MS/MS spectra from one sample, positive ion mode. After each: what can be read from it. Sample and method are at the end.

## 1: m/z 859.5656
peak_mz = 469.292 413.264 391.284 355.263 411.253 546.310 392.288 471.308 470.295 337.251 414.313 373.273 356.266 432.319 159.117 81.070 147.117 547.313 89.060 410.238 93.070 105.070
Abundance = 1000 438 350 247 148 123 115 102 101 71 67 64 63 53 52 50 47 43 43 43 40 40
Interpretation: Unassigned. It comes off at 5.3 min.

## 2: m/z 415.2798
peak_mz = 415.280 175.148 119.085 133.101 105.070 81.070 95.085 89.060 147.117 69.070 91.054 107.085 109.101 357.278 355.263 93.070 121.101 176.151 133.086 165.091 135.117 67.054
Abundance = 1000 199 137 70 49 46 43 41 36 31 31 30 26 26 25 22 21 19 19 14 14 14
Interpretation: Ion C24H40NaO4+, likely [M+Na]+ of C24H40O4; structure open. It comes off at 5.7 min.
Assigned peaks: 67.054 C5H7+ | 69.070 C5H9+ | 81.070 C6H9+ | 91.054 C7H7+ | 93.070 C7H9+ | 95.085 C7H11+ | 105.070 C8H9+ | 107.085 C8H11+ | 109.101 C8H13+ | 119.085 C9H11+ | 133.101 C10H13+ | 135.117 C10H15+ | 147.117 C11H15+ | 165.091 C10H13O2+ | 175.148 C13H19+ | 355.263 C24H35O2+ | 357.278 C24H37O2+ | 415.280 precursor

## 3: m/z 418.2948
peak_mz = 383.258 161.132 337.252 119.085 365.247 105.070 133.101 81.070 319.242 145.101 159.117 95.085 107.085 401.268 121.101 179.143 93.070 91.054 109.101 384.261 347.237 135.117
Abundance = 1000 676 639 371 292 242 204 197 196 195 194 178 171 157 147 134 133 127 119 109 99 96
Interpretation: Ion formula C25H40NO4+; adduct and structure open. It comes off at 5.7 min.
Assigned peaks: 81.070 C6H9+ | 91.054 C7H7+ | 93.070 C7H9+ | 95.085 C7H11+ | 105.070 C8H9+ | 107.085 C8H11+ | 109.101 C8H13+ | 119.085 C9H11+ | 133.101 C10H13+ | 135.117 C10H15+ | 145.101 C11H13+ | 159.117 C12H15+ | 161.132 C12H17+ | 179.143 C12H19O+ | 319.242 C24H31+ | 337.252 C24H33O+ | 347.237 C25H31O+ | 365.247 C25H33O2+ | 383.258 C25H35O3+ | 401.268 C25H37O4+

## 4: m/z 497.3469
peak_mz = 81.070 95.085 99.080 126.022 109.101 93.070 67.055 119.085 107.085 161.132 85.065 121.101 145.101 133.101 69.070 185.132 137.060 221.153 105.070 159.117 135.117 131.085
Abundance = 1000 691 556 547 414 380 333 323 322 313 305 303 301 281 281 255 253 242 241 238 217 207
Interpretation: Ion formula C28H49O7+; adduct and structure open. Another ion of the same compound would help confirm this. It comes off at 5.4 min.
Assigned peaks: 67.055 C5H7+ | 69.070 C5H9+ | 81.070 C6H9+ | 85.065 C5H9O+ | 93.070 C7H9+ | 95.085 C7H11+ | 99.080 C6H11O+ | 105.070 C8H9+ | 107.085 C8H11+ | 109.101 C8H13+ | 119.085 C9H11+ | 131.085 C10H11+ | 133.101 C10H13+ | 135.117 C10H15+ | 137.060 C8H9O2+ | 145.101 C11H13+ | 159.117 C12H15+ | 161.132 C12H17+ | 185.132 C14H17+ | 221.153 C14H21O2+

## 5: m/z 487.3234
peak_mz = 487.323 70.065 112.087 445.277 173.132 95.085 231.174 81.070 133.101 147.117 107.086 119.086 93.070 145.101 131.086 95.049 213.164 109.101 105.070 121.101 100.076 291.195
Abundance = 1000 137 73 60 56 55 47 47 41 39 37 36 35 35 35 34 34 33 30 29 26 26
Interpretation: Ion C28H41F2N4O+; neutral C28H40F2N4O, RDBE 10; structure open. It comes off at 5.6 min.
Assigned peaks: 70.065 C4H8N+ | 81.070 C6H9+ | 93.070 C7H9+ | 95.049 C6H7O+ | 95.085 C7H11+ | 100.076 C5H10NO+ | 105.070 C8H9+ | 107.086 C8H11+ | 109.101 C8H13+ | 112.087 C5H10N3+ | 119.086 C9H11+ | 131.086 C10H11+ | 133.101 C10H13+ | 145.101 C11H13+ | 173.132 C13H17+ | 231.174 C16H23O+ | 445.277 C25H35F2N4O+ | 487.323 precursor

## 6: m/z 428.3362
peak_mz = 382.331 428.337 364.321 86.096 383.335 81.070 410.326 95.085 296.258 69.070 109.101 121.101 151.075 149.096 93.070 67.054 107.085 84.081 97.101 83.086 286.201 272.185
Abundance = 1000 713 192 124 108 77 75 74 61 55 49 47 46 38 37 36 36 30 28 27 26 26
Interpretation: Ion C24H46NO5+, likely [M+H]+ of C24H45NO5; structure open. It comes off at 5.3 min.
Candidates for C24H45NO5 [M+H]+, with the chance of each: CCC(C)C(NC(=O)CCCCCCCCCCCCCCCCC(=O)O)C(=O)O (in silico): 0.16 | CC(C)CC(NC(=O)CCCCCCCCCCCCCCCCC(=O)O)C(=O)O (in silico): 0.04 | none of these: 0.80
Assigned peaks: 69.070 C5H9+ | 81.070 C6H9+ | 86.096 C5H12N+ | 95.085 C7H11+ | 109.101 C8H13+ | 151.075 C9H11O2+ | 296.258 C18H34NO2+ | 364.321 C23H42NO2+ | 382.331 C23H44NO3+ | 410.326 C24H44NO4+ | 428.337 precursor

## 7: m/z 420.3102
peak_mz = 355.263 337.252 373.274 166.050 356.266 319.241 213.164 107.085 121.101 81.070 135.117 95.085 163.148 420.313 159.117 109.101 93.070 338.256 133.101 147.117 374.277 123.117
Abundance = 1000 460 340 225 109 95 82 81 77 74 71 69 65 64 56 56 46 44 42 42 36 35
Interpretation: Ion formula C25H42NO4+; adduct and structure open. Class: Steroids and steroid derivatives. It comes off at 5.8 min.
Assigned peaks: 81.070 C6H9+ | 93.070 C7H9+ | 95.085 C7H11+ | 107.085 C8H11+ | 109.101 C8H13+ | 133.101 C10H13+ | 135.117 C10H15+ | 147.117 C11H15+ | 159.117 C12H15+ | 163.148 C12H19+ | 166.050 C8H8NO3+ | 213.164 C16H21+ | 319.241 C24H31+ | 337.252 C24H33O+ | 355.263 C24H35O2+ | 373.274 C24H37O3+ | 420.313 precursor

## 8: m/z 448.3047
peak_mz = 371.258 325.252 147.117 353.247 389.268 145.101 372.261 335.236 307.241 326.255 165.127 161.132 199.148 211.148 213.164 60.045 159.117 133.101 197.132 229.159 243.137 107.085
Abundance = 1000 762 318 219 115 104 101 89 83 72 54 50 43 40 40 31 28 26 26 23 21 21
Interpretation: Level 3: related to the [M+NH4]+ ion of 6-acetyloxy-7-ethenyl-1,4a,7-trimethyl-3,4,4b,5,6,8,10,10a-octahydro-2H-phenanthrene-1-carboxylic acid, C=CC1(C)CC2=CCC3C(C)(C(=O)O)CCCC3(C)C2CC1OC(C)=O, with +C4H6O (+70.0419 Da). (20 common, 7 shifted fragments) Likely C26H38O5, observed as [M+NH4]+. Treat the relationship as a lead only. It comes off at 5.5 min.
Assigned peaks: 107.085 C8H11+ | 133.101 C10H13+ | 145.101 C11H13+ | 147.117 C11H15+ | 159.117 C12H15+ | 161.132 C12H17+ | 165.127 C11H17O+ | 199.148 C15H19+ | 213.164 C16H21+ | 229.159 C16H21O+ | 325.252 C23H33O+ | 353.247 C24H33O2+ | 371.258 C24H35O3+

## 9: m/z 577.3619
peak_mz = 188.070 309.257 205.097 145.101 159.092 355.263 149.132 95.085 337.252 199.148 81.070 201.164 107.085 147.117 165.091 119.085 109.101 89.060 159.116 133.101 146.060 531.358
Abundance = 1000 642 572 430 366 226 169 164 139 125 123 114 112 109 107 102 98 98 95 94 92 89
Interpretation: Ion C35H49N2O5+, likely [M+H]+ of C35H48N2O5; structure open. Class: Steroids and steroid derivatives. It comes off at 5.6 min.
Candidates for C35H48N2O5 [M+H]+, with the chance of each: CC(CCC(=O)NC(Cc1c[nH]c2ccccc12)C(=O)O)C1CCC2C3CCC4CC(O)CCC4(C)C3CC(=O)C12C (in silico): 0.16 | CC(CCC(=O)NC(Cc1c[nH]c2ccccc12)C(=O)O)C1CCC2C3C(=O)CC4CC(O)CCC4(C)C3CCC12C: 0.10 | none of these: 0.74
Assigned peaks: 81.070 C6H9+ | 95.085 C7H11+ | 107.085 C8H11+ | 109.101 C8H13+ | 119.085 C9H11+ | 133.101 C10H13+ | 145.101 C11H13+ | 146.060 C9H8NO+ | 147.117 C11H15+ | 149.132 C11H17+ | 159.092 C10H11N2+ | 159.116 C12H15+ | 165.091 C10H13O2+ | 188.070 C11H10NO2+ | 199.148 C15H19+ | 201.164 C15H21+ | 205.097 C11H13N2O2+ | 309.257 C23H33+ | 337.252 C24H33O+ | 355.263 C24H35O2+ | 531.358 C34H47N2O3+

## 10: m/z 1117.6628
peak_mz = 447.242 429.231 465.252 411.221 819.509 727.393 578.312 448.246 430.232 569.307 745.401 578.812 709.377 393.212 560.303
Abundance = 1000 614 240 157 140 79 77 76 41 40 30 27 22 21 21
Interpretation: Not annotated. It comes off at 5.4 min.

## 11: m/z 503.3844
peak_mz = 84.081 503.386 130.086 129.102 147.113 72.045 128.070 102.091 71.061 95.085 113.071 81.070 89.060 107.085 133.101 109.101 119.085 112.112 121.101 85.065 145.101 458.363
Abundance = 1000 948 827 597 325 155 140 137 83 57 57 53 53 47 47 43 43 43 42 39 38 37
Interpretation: Ion formula C30H51N2O4+; adduct and structure open. It comes off at 5.3 min.
Assigned peaks: 71.061 C3H7N2+ | 72.045 C3H6NO+ | 81.070 C6H9+ | 84.081 C5H10N+ | 95.085 C7H11+ | 102.091 C5H12NO+ | 107.085 C8H11+ | 109.101 C8H13+ | 112.112 C7H14N+ | 113.071 C5H9N2O+ | 119.085 C9H11+ | 128.070 C6H10NO2+ | 129.102 C6H13N2O+ | 130.086 C6H12NO2+ | 133.101 C10H13+ | 147.113 C6H15N2O2+ | 503.386 precursor

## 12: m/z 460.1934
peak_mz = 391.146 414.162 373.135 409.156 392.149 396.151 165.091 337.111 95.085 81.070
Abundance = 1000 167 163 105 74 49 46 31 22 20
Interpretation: Unassigned. It comes off at 5.3 min.

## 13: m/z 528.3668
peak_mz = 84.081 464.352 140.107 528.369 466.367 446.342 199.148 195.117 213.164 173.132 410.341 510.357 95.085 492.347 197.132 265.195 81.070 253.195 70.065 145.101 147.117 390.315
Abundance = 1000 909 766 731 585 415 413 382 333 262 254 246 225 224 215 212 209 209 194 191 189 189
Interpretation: Ion formula probably C32H50NO5+. It comes off at 5.7 min.
Assigned peaks: 70.065 C4H8N+ | 81.070 C6H9+ | 84.081 C5H10N+ | 95.085 C7H11+ | 140.107 C8H14NO+ | 145.101 C11H13+ | 147.117 C11H15+ | 173.132 C13H17+ | 195.117 C15H15+ | 197.132 C15H17+ | 199.148 C15H19+ | 213.164 C16H21+ | 253.195 C19H25+ | 265.195 C20H25+ | 390.315 C28H40N+ | 410.341 C28H44NO+ | 446.342 C31H44NO+ | 464.352 C31H46NO2+ | 466.367 C31H48NO2+ | 492.347 C32H46NO3+ | 510.357 C32H48NO4+ | 528.369 precursor

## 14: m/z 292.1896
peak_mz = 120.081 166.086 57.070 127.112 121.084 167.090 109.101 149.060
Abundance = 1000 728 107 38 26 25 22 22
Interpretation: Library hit: Phe-C8:0; C17H25NO3; [M+H]+; CCCCCCCC(=O)NC(Cc1ccccc1)C(=O)O. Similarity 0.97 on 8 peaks. It comes off at 5.3 min.
Assigned peaks: 57.070 C4H9+ (piece *CCCC) | 109.101 C8H13+ | 120.081 C8H10N+ phenylalanine immonium | 127.112 C8H15O+ (piece *C(=O)CCCCCCC) | 149.060 C9H9O2+ (piece *C(Cc1ccccc1)C(=O)O) | 166.086 C9H12NO2+ (piece *NC(Cc1ccccc1)C(=O)O)

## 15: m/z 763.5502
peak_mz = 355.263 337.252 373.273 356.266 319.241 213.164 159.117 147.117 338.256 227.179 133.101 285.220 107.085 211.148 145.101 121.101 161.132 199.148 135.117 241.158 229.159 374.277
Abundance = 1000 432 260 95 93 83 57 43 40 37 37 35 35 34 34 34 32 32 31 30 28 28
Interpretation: Ion formula C48H75O7+; adduct and structure open. Another ion of the same compound would help confirm this. It comes off at 5.8 min.
Assigned peaks: 147.117 C11H15+ | 159.117 C12H15+ | 213.164 C16H21+ | 319.241 C24H31+ | 337.252 C24H33O+ | 355.263 C24H35O2+ | 373.273 C24H37O3+

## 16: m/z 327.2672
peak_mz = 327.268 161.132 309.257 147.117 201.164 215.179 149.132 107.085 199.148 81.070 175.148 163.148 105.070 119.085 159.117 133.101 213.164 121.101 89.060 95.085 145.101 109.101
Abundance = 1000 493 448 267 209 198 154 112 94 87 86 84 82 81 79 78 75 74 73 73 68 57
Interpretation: Ion formula C23H35O+; adduct and structure open. It comes off at 5.2 min.
Assigned peaks: 81.070 C6H9+ | 95.085 C7H11+ | 105.070 C8H9+ | 107.085 C8H11+ | 109.101 C8H13+ | 119.085 C9H11+ | 133.101 C10H13+ | 145.101 C11H13+ | 147.117 C11H15+ | 149.132 C11H17+ | 159.117 C12H15+ | 161.132 C12H17+ | 163.148 C12H19+ | 175.148 C13H19+ | 199.148 C15H19+ | 201.164 C15H21+ | 213.164 C16H21+ | 215.179 C16H23+ | 309.257 C23H33+ | 327.268 precursor

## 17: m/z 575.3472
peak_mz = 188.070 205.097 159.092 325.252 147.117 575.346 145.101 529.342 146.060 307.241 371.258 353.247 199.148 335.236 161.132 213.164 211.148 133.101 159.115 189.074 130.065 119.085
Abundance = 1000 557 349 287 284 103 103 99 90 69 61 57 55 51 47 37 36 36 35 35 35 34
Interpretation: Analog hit: Trp-bMCA | CC(CCC(=O)NC(Cc1c[nH]c2ccccc12)C(=O)O)C1CCC2C3C(O)C(O)C4CC(O)CCC4(C)C3CCC12C | [M+H-2H2O]+ | delta +15.9949 | +O. 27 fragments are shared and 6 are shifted. Ion formula C35H47N2O5+. Most simply an extra oxygen (hydroxylated or oxidized form), position undetermined. The formula is firmer than the structure. It comes off at 5.7 min.
Assigned peaks: 119.085 C9H11+ | 130.065 C9H8N+ | 133.101 C10H13+ | 145.101 C11H13+ | 146.060 C9H8NO+ | 147.117 C11H15+ | 159.092 C10H11N2+ | 161.132 C12H17+ | 188.070 C11H10NO2+ | 199.148 C15H19+ | 205.097 C11H13N2O2+ | 211.148 C16H19+ | 213.164 C16H21+ | 335.236 C24H31O+ | 353.247 C24H33O2+ | 371.258 C24H35O3+ | 529.342 C34H45N2O3+ | 575.346 precursor

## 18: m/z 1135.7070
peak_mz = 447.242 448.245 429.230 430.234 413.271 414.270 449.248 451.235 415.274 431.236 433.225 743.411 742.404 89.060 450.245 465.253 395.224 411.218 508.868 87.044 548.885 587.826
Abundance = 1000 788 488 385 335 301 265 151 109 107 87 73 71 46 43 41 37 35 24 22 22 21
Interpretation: Unassigned. It comes off at 5.7 min.

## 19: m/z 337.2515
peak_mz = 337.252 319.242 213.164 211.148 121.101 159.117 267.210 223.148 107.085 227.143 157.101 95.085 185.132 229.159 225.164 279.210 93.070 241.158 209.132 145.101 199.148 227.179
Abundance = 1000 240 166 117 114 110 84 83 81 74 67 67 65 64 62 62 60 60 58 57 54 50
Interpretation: Ion formula C24H33O+; adduct and structure open. Co-elutes with scan 15, which gives this ion as a fragment: possibly formed in the source. It comes off at 5.8 min.
Assigned peaks: 93.070 C7H9+ | 95.085 C7H11+ | 107.085 C8H11+ | 145.101 C11H13+ | 157.101 C12H13+ | 159.117 C12H15+ | 185.132 C14H17+ | 199.148 C15H19+ | 209.132 C16H17+ | 211.148 C16H19+ | 213.164 C16H21+ | 223.148 C17H19+ | 225.164 C17H21+ | 227.143 C16H19O+ | 227.179 C17H23+ | 229.159 C16H21O+ | 241.158 C17H21O+ | 267.210 C20H27+ | 279.210 C21H27+ | 319.242 C24H31+ | 337.252 precursor

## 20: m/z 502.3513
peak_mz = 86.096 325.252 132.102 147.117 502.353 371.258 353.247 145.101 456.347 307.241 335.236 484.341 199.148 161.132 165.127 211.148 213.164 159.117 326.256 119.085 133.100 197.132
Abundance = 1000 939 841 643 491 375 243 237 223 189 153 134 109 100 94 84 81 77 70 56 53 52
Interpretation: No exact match. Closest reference: Ile/Leu-gMCA, CCC(C)C(NC(=O)CCC(C)C1CCC2C3C(O)C(O)C4CC(O)CCC4(C)C3CCC12C)C(=O)O ([M+H-2H2O]+ 486.3578), shifted by +15.9949 (+O). (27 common, 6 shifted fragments) That gives C30H48NO5+. Most simply an extra oxygen (hydroxylated or oxidized form), position undetermined. The scaffold is a hypothesis. It comes off at 5.7 min.
Assigned peaks: 86.096 C5H12N+ | 119.085 C9H11+ | 132.102 C6H14NO2+ | 133.100 C10H13+ | 145.101 C11H13+ | 147.117 C11H15+ | 159.117 C12H15+ | 161.132 C12H17+ | 165.127 C11H17O+ | 197.132 C15H17+ | 199.148 C15H19+ | 211.148 C16H19+ | 213.164 C16H21+ | 307.241 C23H31+ | 325.252 C23H33O+ | 353.247 C24H33O2+ | 371.258 C24H35O3+ | 456.347 C29H46NO3+ | 484.341 C30H46NO4+ | 502.353 precursor

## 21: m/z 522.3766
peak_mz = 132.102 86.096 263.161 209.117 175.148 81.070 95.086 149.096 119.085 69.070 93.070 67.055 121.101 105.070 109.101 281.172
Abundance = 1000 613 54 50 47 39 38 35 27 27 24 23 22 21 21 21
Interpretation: Level 4: C30H51NO6 | [M+H]+. It comes off at 5.8 min.
Assigned peaks: 86.096 C5H12N+ | 132.102 C6H14NO2+ | 175.148 C13H19+ | 209.117 C12H17O3+

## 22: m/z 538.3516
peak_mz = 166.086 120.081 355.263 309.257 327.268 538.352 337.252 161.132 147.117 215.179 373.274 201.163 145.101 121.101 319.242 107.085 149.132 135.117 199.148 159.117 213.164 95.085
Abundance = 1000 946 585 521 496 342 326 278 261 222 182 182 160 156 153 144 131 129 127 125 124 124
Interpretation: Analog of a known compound (CC(CCC(=O)O)C1CCC2C3C(O)CC4CC(NC(Cc5ccccc5)C(=O)O)CCC4(C)C3CCC12C); mass difference -2.0157, -H2. 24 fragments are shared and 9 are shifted. Formula C33H47NO5, [M+H]+. Reads as two fewer hydrogens (one more ring or double bond). The formula is firmer than the structure. It comes off at 5.6 min.
Assigned peaks: 95.085 C7H11+ | 107.085 C8H11+ | 120.081 C8H10N+ | 135.117 C10H15+ | 145.101 C11H13+ | 147.117 C11H15+ | 149.132 C11H17+ | 159.117 C12H15+ | 161.132 C12H17+ | 166.086 C9H12NO2+ | 199.148 C15H19+ | 201.163 C15H21+ | 213.164 C16H21+ | 215.179 C16H23+ | 309.257 C23H33+ | 319.242 C24H31+ | 337.252 C24H33O+ | 355.263 C24H35O2+ | 538.352 precursor

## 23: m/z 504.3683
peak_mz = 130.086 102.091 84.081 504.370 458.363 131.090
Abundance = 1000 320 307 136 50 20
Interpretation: Ion formula probably C30H50NO5+. It comes off at 5.4 min.
Assigned peaks: 84.081 C5H10N+ | 102.091 C5H12NO+ | 130.086 C6H12NO2+ | 458.363 C29H48NO3+ | 504.370 precursor

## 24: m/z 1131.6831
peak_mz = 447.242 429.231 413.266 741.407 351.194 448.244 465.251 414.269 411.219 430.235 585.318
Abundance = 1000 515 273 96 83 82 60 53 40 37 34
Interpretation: Not annotated. It comes off at 5.8 min.

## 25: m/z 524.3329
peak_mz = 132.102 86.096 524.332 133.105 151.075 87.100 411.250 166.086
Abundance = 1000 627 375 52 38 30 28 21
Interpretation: Ion formula C30H47NNaO5+; adduct and structure open. Another ion of the same compound would help confirm this. It comes off at 5.7 min.
Assigned peaks: 86.096 C5H12N+ | 132.102 C6H14NO2+ | 524.332 precursor

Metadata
Organism: Homo sapiens
Instrument: Q Exactive
Study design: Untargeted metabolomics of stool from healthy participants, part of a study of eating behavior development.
Run details: material: stool; clinical group: healthy; extract: ethanol-water (9:1); method: C18 RP-UHPLC, Q Exactive, positive mode
Project: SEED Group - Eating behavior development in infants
